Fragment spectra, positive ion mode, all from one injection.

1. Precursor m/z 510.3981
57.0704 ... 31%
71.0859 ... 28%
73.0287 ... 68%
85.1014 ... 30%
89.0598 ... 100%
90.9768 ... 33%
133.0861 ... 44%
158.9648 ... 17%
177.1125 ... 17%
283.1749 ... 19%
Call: Likely formula C26H52O8 ([M+NH4]+, ion C26H56NO8+). (p = 0.97). Elutes at 5.1 min.
Peak assignments: 57.0704 = C4H9+ | 71.0859 = C5H11+ | 73.0287 = C3H5O2+ | 85.1014 = C6H13+ | 89.0598 = C4H9O2+ | 133.0861 = C6H13O3+ | 177.1125 = C8H17O4+ | 283.1749 = C12H27O7+
Candidates for C26H52O8 [M+NH4]+, with the chance of each: 0.05 CCCCCCCCCCCCCOCCOCCOCCOCCOCCOCCOC=O (in silico) | 0.05 CCCCCCCCCCCCCC(=O)OCCOCCOCCOCCOCCOCCO | 0.90 none of these

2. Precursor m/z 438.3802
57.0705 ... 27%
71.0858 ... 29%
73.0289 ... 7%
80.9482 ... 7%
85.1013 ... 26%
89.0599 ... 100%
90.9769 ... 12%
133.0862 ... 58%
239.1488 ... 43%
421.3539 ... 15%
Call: Likely formula C23H48O6 ([M+NH4]+, ion C23H52NO6+). (p = 0.96). Elutes at 4.7 min.
Peak assignments: 57.0705 = C4H9+ | 71.0858 = C5H11+ | 73.0289 = C3H5O2+ | 85.1013 = C6H13+ | 239.1488 = C10H23O6+ | 421.3539 = C23H49O6+ loss of NH3
Candidates for C23H48O6 [M+NH4]+, with the chance of each: 0.30 2-[2-[2-[2-(2-tridecoxyethoxy)ethoxy]ethoxy]ethoxy]ethanol, CCCCCCCCCCCCCOCCOCCOCCOCCOCCO | 0.70 none of these

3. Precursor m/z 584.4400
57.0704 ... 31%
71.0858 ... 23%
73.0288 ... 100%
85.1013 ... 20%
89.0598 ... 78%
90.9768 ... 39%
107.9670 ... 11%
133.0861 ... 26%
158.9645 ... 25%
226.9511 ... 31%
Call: Likely formula C29H58O10 ([M+NH4]+, ion C29H62NO10+). (p = 0.95). Elutes at 4.9 min.
Peak assignments: 57.0704 = C4H9+ | 71.0858 = C5H11+ | 73.0288 = C3H5O2+ | 85.1013 = C6H13+ | 89.0598 = C4H9O2+ | 133.0861 = C6H13O3+
Candidates for C29H58O10 [M+NH4]+, with the chance of each: 0.07 CCCCCCCCCCCC1OCC(COCCOCCOCCOCCOCCOCCOCCO)O1 | 0.06 CCCCCCCCCCCCOCCOCCOCCOCCOCCOCCOCCOCCOC=O (in silico) | 0.04 CCCCCCCCCCOCCOCCOCCOCCOCCOCCOCCOCCC(=O)OCC | 0.83 none of these

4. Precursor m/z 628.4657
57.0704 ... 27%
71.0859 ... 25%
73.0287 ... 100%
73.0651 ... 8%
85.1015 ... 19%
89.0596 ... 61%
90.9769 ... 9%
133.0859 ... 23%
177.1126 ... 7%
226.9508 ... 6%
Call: Likely formula C31H62O11 ([M+NH4]+, ion C31H66NO11+). (p = 0.97). Elutes at 4.8 min.
Peak assignments: 57.0704 = C4H9+ | 71.0859 = C5H11+ | 73.0287 = C3H5O2+ | 73.0651 = C4H9O+ | 85.1015 = C6H13+ | 89.0596 = C4H9O2+ | 133.0859 = C6H13O3+ | 177.1126 = C8H17O4+

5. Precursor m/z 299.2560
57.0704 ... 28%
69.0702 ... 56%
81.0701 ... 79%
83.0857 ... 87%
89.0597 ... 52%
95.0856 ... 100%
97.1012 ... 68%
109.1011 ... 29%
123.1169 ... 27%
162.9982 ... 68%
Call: Ion formula C18H35O3+; adduct and structure open. (p = 0.95). Elutes at 4.5 min.
Peak assignments: 57.0704 = C4H9+ | 69.0702 = C5H9+ | 81.0701 = C6H9+ | 83.0857 = C6H11+ | 95.0856 = C7H11+ | 97.1012 = C7H13+ | 109.1011 = C8H13+ | 123.1169 = C9H15+

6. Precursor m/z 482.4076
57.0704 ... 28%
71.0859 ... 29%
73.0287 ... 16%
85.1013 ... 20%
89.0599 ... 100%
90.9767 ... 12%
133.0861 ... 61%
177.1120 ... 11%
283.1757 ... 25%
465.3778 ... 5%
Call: Likely formula C25H52O7 ([M+NH4]+, ion C25H56NO7+). (p = 0.97). Elutes at 4.7 min.
Peak assignments: 57.0704 = C4H9+ | 71.0859 = C5H11+ | 73.0287 = C3H5O2+ | 85.1013 = C6H13+ | 283.1757 = C12H27O7+ | 465.3778 = C25H53O7+ loss of NH3
Candidates for C25H52O7 [M+NH4]+, with the chance of each: 0.30 CCCCCCCCCCCCCOCCOCCOCCOCCOCCOCCO | 0.11 CC(C)CCCCCCCCCCOCCOCCOCCOCCOCCOCCO | 0.59 none of these

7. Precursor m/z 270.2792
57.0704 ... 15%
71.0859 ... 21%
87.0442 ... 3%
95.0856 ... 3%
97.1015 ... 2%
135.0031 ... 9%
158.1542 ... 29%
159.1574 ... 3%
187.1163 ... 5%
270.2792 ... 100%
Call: Likely formula C17H35NO ([M+H]+, ion C17H36NO+). (p = 0.92). Elutes at 5.0 min.
Peak assignments: 57.0704 = C4H9+ | 71.0859 = C5H11+ | 95.0856 = C7H11+ | 97.1015 = C7H13+ | 158.1542 = C9H20NO+ | 270.2792 = C17H36NO+ (precursor)
Candidates for C17H35NO [M+H]+, with the chance of each: 0.28 N,N-bis(2-ethylhexyl)formamide, CCCCC(CC)CN(C=O)CC(CC)CCCC | 0.06 N,N-dioctylformamide, CCCCCCCCN(C=O)CCCCCCCC | 0.04 N-octylnonanamide, CCCCCCCCNC(=O)CCCCCCCC | 0.62 none of these

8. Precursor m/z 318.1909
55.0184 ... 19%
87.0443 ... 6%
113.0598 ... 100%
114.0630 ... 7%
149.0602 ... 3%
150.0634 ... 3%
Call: Likely formula C15H24O6 ([M+NH4]+, ion C15H28NO6+). (p = 0.96). Elutes at 4.8 min.
Peak assignments: 55.0184 = C3H3O+ | 87.0443 = C4H7O2+ | 113.0598 = C6H9O2+
Candidates for C15H24O6 [M+NH4]+, with the chance of each: 0.23 2-[2-(2-prop-2-enoyloxypropoxy)propoxy]propyl prop-2-enoate, C=CC(=O)OCC(C)OCC(C)OCC(C)OC(=O)C=C | 0.13 C=CC(=O)OCC(C)OCC(C)OC(C)COC(=O)C=C | 0.08 C=CC(=O)OC(C)COCC(C)OCC(C)OC(=O)C=C | 0.03 C=CC(=O)OCC(C)OC(C)COCC(C)OC(=O)C=C | 0.03 3-[3-(3-prop-2-enoyloxypropoxy)propoxy]propyl prop-2-enoate, C=CC(=O)OCCCOCCCOCCCOC(=O)C=C | 0.50 none of these

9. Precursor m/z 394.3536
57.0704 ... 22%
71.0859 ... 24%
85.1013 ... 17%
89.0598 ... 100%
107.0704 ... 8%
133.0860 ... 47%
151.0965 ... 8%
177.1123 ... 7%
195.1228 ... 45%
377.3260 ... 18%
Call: Likely formula C21H44O5 ([M+NH4]+, ion C21H48NO5+). (p = 0.99). Elutes at 4.8 min.
Peak assignments: 57.0704 = C4H9+ | 71.0859 = C5H11+ | 85.1013 = C6H13+ | 107.0704 = C4H11O3+ | 151.0965 = C6H15O4+ | 195.1228 = C8H19O5+ | 377.3260 = C21H45O5+ loss of NH3
Candidates for C21H44O5 [M+NH4]+, with the chance of each: 0.30 2-[2-[2-(2-tridecoxyethoxy)ethoxy]ethoxy]ethanol, CCCCCCCCCCCCCOCCOCCOCCOCCO | 0.05 2-[2-[2-[2-(11-methyldodecoxy)ethoxy]ethoxy]ethoxy]ethanol, CC(C)CCCCCCCCCCOCCOCCOCCOCCO | 0.65 none of these

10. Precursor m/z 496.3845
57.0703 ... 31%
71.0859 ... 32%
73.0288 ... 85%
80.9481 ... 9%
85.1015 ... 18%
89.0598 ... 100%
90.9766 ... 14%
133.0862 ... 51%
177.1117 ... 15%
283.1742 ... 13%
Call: Likely formula C25H50O8 ([M+NH4]+, ion C25H54NO8+). (p = 0.92). Elutes at 4.9 min.
Peak assignments: 57.0703 = C4H9+ | 71.0859 = C5H11+ | 73.0288 = C3H5O2+ | 85.1015 = C6H13+ | 89.0598 = C4H9O2+ | 133.0862 = C6H13O3+ | 177.1117 = C8H17O4+ | 283.1742 = C12H27O7+
Candidates for C25H50O8 [M+NH4]+, with the chance of each: 0.18 CCCCCCCCCCCCOCCOCCOCCOCCOCCOCCOC=O (in silico) | 0.82 none of these

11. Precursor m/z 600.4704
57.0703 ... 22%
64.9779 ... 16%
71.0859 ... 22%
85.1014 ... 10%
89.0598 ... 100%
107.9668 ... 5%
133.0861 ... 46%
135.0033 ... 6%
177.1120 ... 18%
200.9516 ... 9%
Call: Neutral formula C30H62O10 ([M+NH4]+); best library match Polidocanol, SMILES CCCCCCCCCCCCOCCOCCOCCOCCOCCOCCOCCOCCOCCO. Chain isomers are possible. Elutes at 4.6 min.
Peak assignments: 57.0703 = C4H9+ | 71.0859 = C5H11+ | 85.1014 = C6H13+ | 89.0598 = C4H9O2+ | 133.0861 = C6H13O3+ | 177.1120 = C8H17O4+

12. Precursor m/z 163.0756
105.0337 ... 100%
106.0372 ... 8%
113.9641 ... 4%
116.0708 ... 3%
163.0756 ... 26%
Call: Ion formula C10H11O2+; adduct and structure open. May be an in-source fragment. (p = 1.00). Elutes at 4.8 min.
Peak assignments: 105.0337 = C7H5O+ loss of C3H6O | 163.0756 = C10H11O2+ (precursor)

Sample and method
MS platform: Q Exactive
Run type: blank
Method: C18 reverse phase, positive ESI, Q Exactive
